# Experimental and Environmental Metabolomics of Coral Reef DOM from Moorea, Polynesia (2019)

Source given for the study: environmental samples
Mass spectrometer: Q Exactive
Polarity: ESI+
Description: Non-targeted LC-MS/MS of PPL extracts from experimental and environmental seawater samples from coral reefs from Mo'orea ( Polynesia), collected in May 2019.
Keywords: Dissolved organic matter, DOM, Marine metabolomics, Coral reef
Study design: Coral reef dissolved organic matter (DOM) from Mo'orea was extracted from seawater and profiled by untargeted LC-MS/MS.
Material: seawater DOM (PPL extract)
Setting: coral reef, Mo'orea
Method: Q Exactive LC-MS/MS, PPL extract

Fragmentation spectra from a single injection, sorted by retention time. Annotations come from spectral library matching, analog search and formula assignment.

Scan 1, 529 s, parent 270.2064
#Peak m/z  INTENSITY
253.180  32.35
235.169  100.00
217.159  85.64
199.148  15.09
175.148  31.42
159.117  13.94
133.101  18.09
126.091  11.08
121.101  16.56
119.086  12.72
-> Ion formula C15H28NO3+; adduct and structure open.
Peaks:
m/z 119.086 C9H11+
m/z 133.101 C10H13+
m/z 159.117 C12H15+
m/z 175.148 C13H19+ (C2H9NO3 lost)
m/z 199.148 C15H19+ (H9NO3 lost)
m/z 217.159 C15H21O+ (2 H2O + NH3 lost)
m/z 235.169 C15H23O2+ (H2O + NH3 lost)
m/z 253.180 C15H25O3+ (NH3 lost)

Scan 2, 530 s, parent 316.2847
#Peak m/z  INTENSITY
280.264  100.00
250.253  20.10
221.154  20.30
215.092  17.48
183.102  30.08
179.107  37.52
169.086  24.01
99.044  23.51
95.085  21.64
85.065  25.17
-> Ion C18H38NO3+, likely [M+H]+ of C18H37NO3; structure open.
Peaks:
m/z 85.065 C5H9O+
m/z 95.085 C7H11+
m/z 99.044 C5H7O2+
m/z 250.253 C17H32N+ (CH6O3 lost)
m/z 280.264 C18H34NO+ (2 H2O lost)

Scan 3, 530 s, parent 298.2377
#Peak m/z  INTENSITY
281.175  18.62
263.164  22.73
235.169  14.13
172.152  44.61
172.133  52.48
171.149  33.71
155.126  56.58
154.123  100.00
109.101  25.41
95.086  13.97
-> Ion formula C17H32NO3+; adduct and structure open.
Peaks:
m/z 95.086 C7H11+
m/z 109.101 C8H13+
m/z 154.123 C9H16NO+
m/z 172.133 C9H18NO2+
m/z 235.169 C15H23O2+ (C2H9NO lost)

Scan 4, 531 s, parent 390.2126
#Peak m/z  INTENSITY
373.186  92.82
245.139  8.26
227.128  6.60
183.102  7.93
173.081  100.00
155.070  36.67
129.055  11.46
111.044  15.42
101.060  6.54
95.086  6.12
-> Ion C18H32NO8+, likely [M+NH4]+ of C18H28O8; structure open.
Chance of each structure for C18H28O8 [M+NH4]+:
O=C1CCCCC(=O)OCCOC(=O)CCCCC(=O)OCCCCO1 (in silico) (0.11)
other (0.89)
Peaks:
m/z 95.086 C7H11+
m/z 101.060 C5H9O2+
m/z 111.044 C6H7O2+
m/z 129.055 C6H9O3+
m/z 155.070 C8H11O3+
m/z 173.081 C8H13O4+
m/z 183.102 C10H15O3+
m/z 227.128 C12H19O4+
m/z 245.139 C12H21O5+
m/z 373.186 C18H29O8+ (NH3 lost)

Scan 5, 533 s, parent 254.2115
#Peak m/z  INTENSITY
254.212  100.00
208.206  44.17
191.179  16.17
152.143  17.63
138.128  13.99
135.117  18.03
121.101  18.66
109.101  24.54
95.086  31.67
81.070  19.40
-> Ion formula C15H28NO2+; adduct and structure open.
Peaks:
m/z 81.070 C6H9+
m/z 95.086 C7H11+
m/z 109.101 C8H13+
m/z 135.117 C10H15+
m/z 138.128 C9H16N+
m/z 152.143 C10H18N+
m/z 191.179 C14H23+ (CH5NO2 lost)
m/z 208.206 C14H26N+ (CH2O2 lost)
m/z 254.212 precursor

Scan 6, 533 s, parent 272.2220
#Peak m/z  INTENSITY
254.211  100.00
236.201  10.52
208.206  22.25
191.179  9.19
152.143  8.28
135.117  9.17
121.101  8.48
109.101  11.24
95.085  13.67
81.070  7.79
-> Ion C15H30NO3+, likely [M+H]+ of C15H29NO3; structure open.
Chance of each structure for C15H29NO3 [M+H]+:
15-amino-15-oxopentadecanoic acid, NC(=O)CCCCCCCCCCCCCC(=O)O (in silico) (0.16)
other (0.84)
Peaks:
m/z 81.070 C6H9+
m/z 95.085 C7H11+
m/z 109.101 C8H13+
m/z 135.117 C10H15+
m/z 152.143 C10H18N+
m/z 191.179 C14H23+ (CH7NO3 lost)
m/z 208.206 C14H26N+ (CH2O2 + H2O lost)
m/z 236.201 C15H26NO+ (2 H2O lost)
m/z 254.211 C15H28NO2+ (H2O lost)

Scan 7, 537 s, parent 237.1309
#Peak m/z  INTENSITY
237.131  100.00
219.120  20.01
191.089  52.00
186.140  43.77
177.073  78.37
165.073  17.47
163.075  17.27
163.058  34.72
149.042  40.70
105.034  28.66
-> Ion formula C14H21OS+; adduct and structure open.
Peaks:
m/z 105.034 C7H5O+
m/z 149.042 C9H9S+ (C5H12O lost)
m/z 163.058 C10H11S+ (C4H10O lost)
m/z 165.073 C10H13S+ (C4H8O lost)
m/z 177.073 C11H13S+ (C3H8O lost)
m/z 186.140 C14H18+•
m/z 191.089 C12H15S+ (C2H6O lost)
m/z 219.120 C14H19S+ (H2O lost)
m/z 237.131 precursor

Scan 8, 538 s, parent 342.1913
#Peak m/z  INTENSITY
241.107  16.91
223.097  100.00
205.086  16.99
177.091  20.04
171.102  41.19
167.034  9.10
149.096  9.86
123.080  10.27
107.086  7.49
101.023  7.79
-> Ion formula C17H28NO6+; adduct and structure open.
Peaks:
m/z 101.023 C4H5O3+
m/z 107.086 C8H11+
m/z 123.080 C8H11O+
m/z 149.096 C10H13O+
m/z 167.034 C8H7O4+
m/z 171.102 C9H15O3+
m/z 177.091 C11H13O2+
m/z 223.097 C12H15O4+
m/z 241.107 C12H17O5+

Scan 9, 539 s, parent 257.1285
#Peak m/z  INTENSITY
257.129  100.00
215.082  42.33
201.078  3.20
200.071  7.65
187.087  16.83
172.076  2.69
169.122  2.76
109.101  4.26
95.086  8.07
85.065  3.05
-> [M+H]+ of C15H16N2O2. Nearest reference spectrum IPPD-Q, CC(C)NC1=CC(=O)C(Nc2ccccc2)=CC1=O; the fit is partial, so an isomer is as likely.
Peaks:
m/z 172.076 C11H10NO+ (C4H7NO lost)
m/z 187.087 C11H11N2O+ (C4H6O lost)
m/z 200.071 C12H10NO2+ (C3H7N lost)
m/z 215.082 C12H11N2O2+ (C3H6 lost)
m/z 257.129 precursor

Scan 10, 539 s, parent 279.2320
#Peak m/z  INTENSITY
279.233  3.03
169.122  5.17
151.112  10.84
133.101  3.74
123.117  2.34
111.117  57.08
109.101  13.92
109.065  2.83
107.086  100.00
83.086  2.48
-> Ion formula C18H31O2+; adduct and structure open.
Peaks:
m/z 107.086 C8H11+
m/z 109.101 C8H13+
m/z 111.117 C8H15+
m/z 151.112 C10H15O+
m/z 169.122 C10H17O2+
m/z 279.233 precursor

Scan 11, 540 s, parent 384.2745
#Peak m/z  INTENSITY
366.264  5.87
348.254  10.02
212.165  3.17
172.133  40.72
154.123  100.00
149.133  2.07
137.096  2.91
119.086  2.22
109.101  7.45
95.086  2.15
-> Ion C21H38NO5+, likely [M+H]+ of C21H37NO5; structure open.
Chance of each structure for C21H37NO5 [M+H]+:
O=C(O)CCCCCCCCCCC(=O)NCC1(CC(=O)O)CCCCC1 (in silico) (0.19)
other (0.81)
Peaks:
m/z 109.101 C8H13+
m/z 154.123 C9H16NO+
m/z 172.133 C9H18NO2+
m/z 348.254 C21H34NO3+ (2 H2O lost)
m/z 366.264 C21H36NO4+ (H2O lost)

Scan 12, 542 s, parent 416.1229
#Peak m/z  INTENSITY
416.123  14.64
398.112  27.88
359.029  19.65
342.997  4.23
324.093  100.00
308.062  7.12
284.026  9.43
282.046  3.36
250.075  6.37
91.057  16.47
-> Not annotated.

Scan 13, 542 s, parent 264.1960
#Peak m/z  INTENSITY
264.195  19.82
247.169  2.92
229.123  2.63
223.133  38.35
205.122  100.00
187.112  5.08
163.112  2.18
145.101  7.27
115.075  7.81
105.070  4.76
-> Ion formula C16H26NO2+; adduct and structure open.
Peaks:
m/z 105.070 C8H9+
m/z 115.075 C6H11O2+
m/z 145.101 C11H13+
m/z 187.112 C13H15O+ (C3H11NO lost)
m/z 205.122 C13H17O2+ (C3H9N lost)
m/z 264.195 precursor

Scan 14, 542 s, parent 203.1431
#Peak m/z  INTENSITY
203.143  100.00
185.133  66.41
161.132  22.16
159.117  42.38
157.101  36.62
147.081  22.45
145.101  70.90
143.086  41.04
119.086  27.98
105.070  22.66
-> Ion formula C14H19O+; adduct and structure open.
Peaks:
m/z 105.070 C8H9+ (C6H10O lost)
m/z 119.086 C9H11+ (C5H8O lost)
m/z 143.086 C11H11+ (C3H8O lost)
m/z 145.101 C11H13+ (C3H6O lost)
m/z 147.081 C10H11O+ (C4H8 lost)
m/z 157.101 C12H13+ (C2H6O lost)
m/z 159.117 C12H15+ (C2H4O lost)
m/z 161.132 C12H17+ (C2H2O lost)
m/z 185.133 C14H17+ (H2O lost)
m/z 203.143 precursor

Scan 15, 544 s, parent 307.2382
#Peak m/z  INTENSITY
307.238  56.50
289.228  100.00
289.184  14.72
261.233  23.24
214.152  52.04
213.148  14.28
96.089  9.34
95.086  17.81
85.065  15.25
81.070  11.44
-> Ion formula C18H31N2O2+; adduct and structure open.
Peaks:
m/z 81.070 C6H9+
m/z 85.065 C5H9O+
m/z 95.086 C7H11+
m/z 261.233 C17H29N2+ (CH2O2 lost)
m/z 289.228 C18H29N2O+ (H2O lost)
m/z 307.238 precursor

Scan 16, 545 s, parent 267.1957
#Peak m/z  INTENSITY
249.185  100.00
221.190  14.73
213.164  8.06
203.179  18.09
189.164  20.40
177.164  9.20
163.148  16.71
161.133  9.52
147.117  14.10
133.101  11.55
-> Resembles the [M+H-H2O]+ spectrum of 12,15-dihydroxy-7-methyl-8-oxabicyclo[11.3.0]hexadeca-2,10-dien-9-one (CC1CCCC=CC2CC(O)CC2C(O)C=CC(=O)O1, m/z 263.1642); the precursor differs by +H4. 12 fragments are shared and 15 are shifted. That gives C16H27O3+. Suggests four more hydrogens. Treat the relationship as a lead only.
Peaks:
m/z 133.101 C10H13+
m/z 147.117 C11H15+
m/z 161.133 C12H17+
m/z 163.148 C12H19+
m/z 177.164 C13H21+ (C3H6O3 lost)
m/z 189.164 C14H21+ (C2H6O3 lost)
m/z 203.179 C15H23+ (CH2O2 + H2O lost)
m/z 213.164 C16H21+ (3 H2O lost)
m/z 221.190 C15H25O+ (CH2O2 lost)
m/z 249.185 C16H25O2+ (H2O lost)

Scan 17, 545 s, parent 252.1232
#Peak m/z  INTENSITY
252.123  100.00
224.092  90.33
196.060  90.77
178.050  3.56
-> Ion formula C13H18NO4+; adduct and structure open.
Peaks:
m/z 196.060 C9H10NO4+ (C4H8 lost)
m/z 224.092 C11H14NO4+ (C2H4 lost)
m/z 252.123 precursor

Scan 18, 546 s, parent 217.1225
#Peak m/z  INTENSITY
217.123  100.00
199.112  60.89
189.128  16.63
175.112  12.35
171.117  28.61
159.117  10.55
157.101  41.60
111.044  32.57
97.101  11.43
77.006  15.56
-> Ion formula C14H17O2+; adduct and structure open.
Peaks:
m/z 97.101 C7H13+
m/z 111.044 C6H7O2+
m/z 157.101 C12H13+ (C2H4O2 lost)
m/z 159.117 C12H15+ (C2H2O2 lost)
m/z 171.117 C13H15+ (CH2O2 lost)
m/z 175.112 C12H15O+ (C2H2O lost)
m/z 189.128 C13H17O+ (CO lost)
m/z 199.112 C14H15O+ (H2O lost)
m/z 217.123 precursor

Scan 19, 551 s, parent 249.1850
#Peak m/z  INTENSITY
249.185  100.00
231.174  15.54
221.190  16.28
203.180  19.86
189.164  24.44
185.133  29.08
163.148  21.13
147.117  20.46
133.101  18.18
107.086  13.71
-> Ion formula C16H25O2+; adduct and structure open.
Peaks:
m/z 107.086 C8H11+
m/z 133.101 C10H13+
m/z 147.117 C11H15+
m/z 163.148 C12H19+ (C4H6O2 lost)
m/z 185.133 C14H17+ (C2H8O2 lost)
m/z 189.164 C14H21+ (C2H4O2 lost)
m/z 203.180 C15H23+ (CH2O2 lost)
m/z 221.190 C15H25O+ (CO lost)
m/z 231.174 C16H23O+ (H2O lost)
m/z 249.185 precursor

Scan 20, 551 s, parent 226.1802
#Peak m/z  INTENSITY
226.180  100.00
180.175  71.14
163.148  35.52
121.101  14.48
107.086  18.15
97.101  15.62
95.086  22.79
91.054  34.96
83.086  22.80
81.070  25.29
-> Level 3: related to the [M+H-H2O]+ ion of Brassylic acid, O=C(O)CCCCCCCCCCCC(=O)O, with +HN -O (-0.9840 Da). (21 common, 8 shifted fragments) That gives C13H24NO2+. Likely change: O replaced by NH (such as acid to amide). The formula is firmer than the structure.
Peaks:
m/z 81.070 C6H9+
m/z 83.086 C6H11+
m/z 91.054 C7H7+
m/z 95.086 C7H11+
m/z 97.101 C7H13+
m/z 107.086 C8H11+
m/z 163.148 C12H19+ (CH5NO2 lost)
m/z 180.175 C12H22N+ (CH2O2 lost)
m/z 226.180 precursor

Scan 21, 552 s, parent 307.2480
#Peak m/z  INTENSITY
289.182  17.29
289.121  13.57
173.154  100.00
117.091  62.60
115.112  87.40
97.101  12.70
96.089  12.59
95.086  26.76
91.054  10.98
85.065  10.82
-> Ion C16H35O5+, likely [M+H]+ of C16H34O5; structure open.
Peaks:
m/z 85.065 C5H9O+
m/z 91.054 C7H7+
m/z 95.086 C7H11+
m/z 97.101 C7H13+
m/z 115.112 C7H15O+
m/z 117.091 C6H13O2+
m/z 173.154 C10H21O2+

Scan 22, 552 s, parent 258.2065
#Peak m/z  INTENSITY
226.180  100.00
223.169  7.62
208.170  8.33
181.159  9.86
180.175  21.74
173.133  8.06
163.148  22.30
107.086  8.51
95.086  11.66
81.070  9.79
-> Ion formula C14H28NO3+; adduct and structure open.
Peaks:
m/z 81.070 C6H9+
m/z 95.086 C7H11+
m/z 107.086 C8H11+
m/z 163.148 C12H19+ (C2H9NO3 lost)
m/z 173.133 C13H17+ (CH11NO3 lost)
m/z 180.175 C12H22N+ (C2H6O3 lost)
m/z 181.159 C12H21O+ (C2H7NO2 lost)
m/z 208.170 C13H22NO+ (CH6O2 lost)
m/z 223.169 C14H23O2+ (H2O + NH3 lost)
m/z 226.180 C13H24NO2+ (CH4O lost)

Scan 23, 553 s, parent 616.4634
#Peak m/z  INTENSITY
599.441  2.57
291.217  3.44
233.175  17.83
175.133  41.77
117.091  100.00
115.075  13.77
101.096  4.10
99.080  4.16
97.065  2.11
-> [M+NH4]+ of C30H62O11: PPG (10), CC(O)COC(C)COC(C)COC(C)COC(C)COC(C)COC(C)COC(C)COC(C)COC(C)CO, or an isomer much like it.
Chance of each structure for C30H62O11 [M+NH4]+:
PPG (10), CC(O)COC(C)COC(C)COC(C)COC(C)COC(C)COC(C)COC(C)COC(C)COC(C)CO (0.48)
CC(O)COC(C)COC(C)COC(C)COC(C)COCC(C)OCC(C)OCC(C)OCC(C)OCC(C)O (0.10)
other (0.42)
Peaks:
m/z 99.080 C6H11O+
m/z 101.096 C6H13O+
m/z 115.075 C6H11O2+
m/z 117.091 C6H13O2+
m/z 175.133 C9H19O3+
m/z 233.175 C12H25O4+

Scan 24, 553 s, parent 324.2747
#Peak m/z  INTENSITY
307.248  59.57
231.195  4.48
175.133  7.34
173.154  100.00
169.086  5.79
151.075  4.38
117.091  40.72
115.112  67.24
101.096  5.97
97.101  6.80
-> Ion C16H38NO5+, likely [M+NH4]+ of C16H34O5; structure open.
Chance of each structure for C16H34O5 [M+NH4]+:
CCCCOCC(C)OCC(C)OCC(C)OCC(C)O (0.45)
3-[3-[3-(3-butoxypropoxy)propoxy]propoxy]propan-1-ol, CCCCOCCCOCCCOCCCOCCCO (0.16)
2-[2-[2-(2-butoxypropoxy)propoxy]propoxy]propan-1-ol, CCCCOC(C)COC(C)COC(C)COC(C)CO (0.04)
other (0.35)
Peaks:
m/z 97.101 C7H13+
m/z 101.096 C6H13O+
m/z 115.112 C7H15O+
m/z 117.091 C6H13O2+
m/z 173.154 C10H21O2+
m/z 175.133 C9H19O3+
m/z 231.195 C13H27O3+ (C3H11NO2 lost)
m/z 307.248 C16H35O5+ (NH3 lost)

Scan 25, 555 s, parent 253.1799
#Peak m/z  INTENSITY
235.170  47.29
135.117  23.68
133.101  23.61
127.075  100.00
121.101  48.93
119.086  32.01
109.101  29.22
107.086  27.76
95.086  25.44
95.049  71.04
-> Ion C15H25O3+, likely [M+H]+ of C15H24O3; structure open.
Peaks:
m/z 95.049 C6H7O+
m/z 95.086 C7H11+
m/z 107.086 C8H11+
m/z 109.101 C8H13+
m/z 119.086 C9H11+
m/z 127.075 C7H11O2+
m/z 133.101 C10H13+
m/z 135.117 C10H15+
m/z 235.170 C15H23O2+ (H2O lost)

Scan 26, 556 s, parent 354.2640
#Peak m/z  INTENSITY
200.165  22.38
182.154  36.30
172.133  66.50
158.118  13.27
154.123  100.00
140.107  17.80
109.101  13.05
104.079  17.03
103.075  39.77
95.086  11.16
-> Ion formula C20H36NO4+; adduct and structure open.
Peaks:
m/z 95.086 C7H11+
m/z 103.075 C5H11O2+
m/z 109.101 C8H13+
m/z 140.107 C8H14NO+
m/z 154.123 C9H16NO+
m/z 158.118 C8H16NO2+
m/z 172.133 C9H18NO2+
m/z 182.154 C11H20NO+
m/z 200.165 C11H22NO2+

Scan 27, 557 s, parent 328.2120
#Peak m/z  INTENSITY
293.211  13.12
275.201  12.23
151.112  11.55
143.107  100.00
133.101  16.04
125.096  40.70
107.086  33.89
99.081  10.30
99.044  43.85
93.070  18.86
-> Ion C17H30NO5+, likely [M+NH4]+ of C17H26O5; structure open.
Peaks:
m/z 93.070 C7H9+
m/z 99.044 C5H7O2+
m/z 99.081 C6H11O+
m/z 107.086 C8H11+
m/z 125.096 C8H13O+
m/z 133.101 C10H13+
m/z 143.107 C8H15O2+
m/z 151.112 C10H15O+

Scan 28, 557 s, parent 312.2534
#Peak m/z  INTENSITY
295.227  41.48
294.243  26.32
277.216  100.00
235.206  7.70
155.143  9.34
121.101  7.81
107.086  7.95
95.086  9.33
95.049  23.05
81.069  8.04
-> Ion formula C18H34NO3+; adduct and structure open.
Peaks:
m/z 81.069 C6H9+
m/z 95.049 C6H7O+
m/z 95.086 C7H11+
m/z 107.086 C8H11+
m/z 155.143 C10H19O+
m/z 235.206 C16H27O+ (C2H7NO2 lost)
m/z 277.216 C18H29O2+ (H2O + NH3 lost)
m/z 294.243 C18H32NO2+ (H2O lost)
m/z 295.227 C18H31O3+ (NH3 lost)

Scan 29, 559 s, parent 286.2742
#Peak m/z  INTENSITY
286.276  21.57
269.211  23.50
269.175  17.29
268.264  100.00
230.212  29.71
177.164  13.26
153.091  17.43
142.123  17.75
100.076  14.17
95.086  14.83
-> Ion C17H36NO2+, likely [M+H]+ of C17H35NO2; structure open.
Peaks:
m/z 95.086 C7H11+
m/z 100.076 C5H10NO+
m/z 142.123 C8H16NO+
m/z 230.212 C13H28NO2+ (C4H8 lost)
m/z 268.264 C17H34NO+ (H2O lost)
m/z 286.276 precursor

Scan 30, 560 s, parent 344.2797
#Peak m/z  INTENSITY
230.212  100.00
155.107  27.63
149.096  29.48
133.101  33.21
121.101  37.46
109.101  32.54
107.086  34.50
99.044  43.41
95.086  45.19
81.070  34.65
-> Tentative composition C19H38NO4+.
Peaks:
m/z 81.070 C6H9+
m/z 95.086 C7H11+
m/z 99.044 C5H7O2+
m/z 107.086 C8H11+
m/z 109.101 C8H13+
m/z 133.101 C10H13+
m/z 149.096 C10H13O+
m/z 155.107 C9H15O2+
m/z 230.212 C13H28NO2+

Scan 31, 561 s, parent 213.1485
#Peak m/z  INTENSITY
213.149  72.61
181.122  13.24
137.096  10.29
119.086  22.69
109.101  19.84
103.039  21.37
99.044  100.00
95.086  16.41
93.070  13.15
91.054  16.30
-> Ion formula C12H21O3+; adduct and structure open.
Peaks:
m/z 91.054 C7H7+
m/z 93.070 C7H9+
m/z 95.086 C7H11+
m/z 99.044 C5H7O2+
m/z 103.039 C4H7O3+
m/z 109.101 C8H13+
m/z 119.086 C9H11+ (C3H10O3 lost)
m/z 137.096 C9H13O+ (C3H8O2 lost)
m/z 181.122 C11H17O2+ (CH4O lost)
m/z 213.149 precursor

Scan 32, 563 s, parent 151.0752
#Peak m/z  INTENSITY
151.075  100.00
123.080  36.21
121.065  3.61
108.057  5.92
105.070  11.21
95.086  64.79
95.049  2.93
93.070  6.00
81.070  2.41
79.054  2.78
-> Ion formula C9H11O2+; adduct and structure open.
Peaks:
m/z 79.054 C6H7+ (C3H4O2 lost)
m/z 93.070 C7H9+ (C2H2O2 lost)
m/z 95.049 C6H7O+ (C3H4O lost)
m/z 95.086 C7H11+ (C2O2 lost)
m/z 105.070 C8H9+ (CH2O2 lost)
m/z 121.065 C8H9O+ (CH2O lost)
m/z 123.080 C8H11O+ (CO lost)
m/z 151.075 precursor

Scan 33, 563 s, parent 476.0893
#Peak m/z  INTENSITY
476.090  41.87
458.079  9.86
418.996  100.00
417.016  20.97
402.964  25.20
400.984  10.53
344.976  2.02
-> No confident match or formula.

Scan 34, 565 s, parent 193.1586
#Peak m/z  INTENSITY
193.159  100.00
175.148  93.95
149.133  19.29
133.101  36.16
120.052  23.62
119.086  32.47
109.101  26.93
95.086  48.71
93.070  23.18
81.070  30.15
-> Ion formula C13H21O+; adduct and structure open.
Peaks:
m/z 81.070 C6H9+
m/z 93.070 C7H9+
m/z 95.086 C7H11+ (C6H10O lost)
m/z 109.101 C8H13+ (C5H8O lost)
m/z 119.086 C9H11+ (C4H10O lost)
m/z 133.101 C10H13+ (C3H8O lost)
m/z 149.133 C11H17+ (C2H4O lost)
m/z 175.148 C13H19+ (H2O lost)
m/z 193.159 precursor

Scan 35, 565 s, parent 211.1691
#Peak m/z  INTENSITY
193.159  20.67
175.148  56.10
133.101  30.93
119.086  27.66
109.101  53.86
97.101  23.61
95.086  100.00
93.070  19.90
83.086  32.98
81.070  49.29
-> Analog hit: 3-hydroxylauric acid | CCCCCCCCCC(O)CC(=O)O | [M+H-H2O]+ | delta +12.0000 | +C. 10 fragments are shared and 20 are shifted. Ion formula C13H23O2+. The formula is firmer than the structure.
Peaks:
m/z 81.070 C6H9+
m/z 83.086 C6H11+
m/z 93.070 C7H9+
m/z 95.086 C7H11+
m/z 97.101 C7H13+
m/z 109.101 C8H13+
m/z 133.101 C10H13+ (C3H10O2 lost)
m/z 175.148 C13H19+ (2 H2O lost)
m/z 193.159 C13H21O+ (H2O lost)

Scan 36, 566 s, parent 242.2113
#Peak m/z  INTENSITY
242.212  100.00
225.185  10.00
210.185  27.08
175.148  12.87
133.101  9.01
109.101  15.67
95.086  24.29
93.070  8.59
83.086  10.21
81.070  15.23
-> Ion formula C14H28NO2+; adduct and structure open.
Peaks:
m/z 81.070 C6H9+
m/z 83.086 C6H11+
m/z 93.070 C7H9+
m/z 95.086 C7H11+
m/z 109.101 C8H13+
m/z 133.101 C10H13+
m/z 175.148 C13H19+ (CH9NO2 lost)
m/z 210.185 C13H24NO+ (CH4O lost)
m/z 225.185 C14H25O2+ (NH3 lost)
m/z 242.212 precursor

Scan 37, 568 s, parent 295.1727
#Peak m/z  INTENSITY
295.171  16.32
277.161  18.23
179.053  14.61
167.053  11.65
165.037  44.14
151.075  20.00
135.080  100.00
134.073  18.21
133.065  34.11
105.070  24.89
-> Ion formula C17H27O2S+; adduct and structure open.
Peaks:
m/z 105.070 C8H9+
m/z 133.065 C9H9O+
m/z 134.073 C9H10O+•
m/z 135.080 C9H11O+
m/z 151.075 C9H11O2+
m/z 165.037 C9H9OS+
m/z 167.053 C9H11OS+
m/z 179.053 C10H11OS+
m/z 295.171 precursor

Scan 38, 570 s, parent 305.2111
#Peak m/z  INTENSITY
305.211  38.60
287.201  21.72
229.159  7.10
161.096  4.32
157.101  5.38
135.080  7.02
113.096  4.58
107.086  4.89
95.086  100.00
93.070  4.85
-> Ion formula C19H29O3+; adduct and structure open.
Peaks:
m/z 93.070 C7H9+
m/z 95.086 C7H11+
m/z 107.086 C8H11+
m/z 113.096 C7H13O+
m/z 135.080 C9H11O+
m/z 157.101 C12H13+
m/z 161.096 C11H13O+
m/z 229.159 C16H21O+ (C3H8O2 lost)
m/z 287.201 C19H27O2+ (H2O lost)
m/z 305.211 precursor
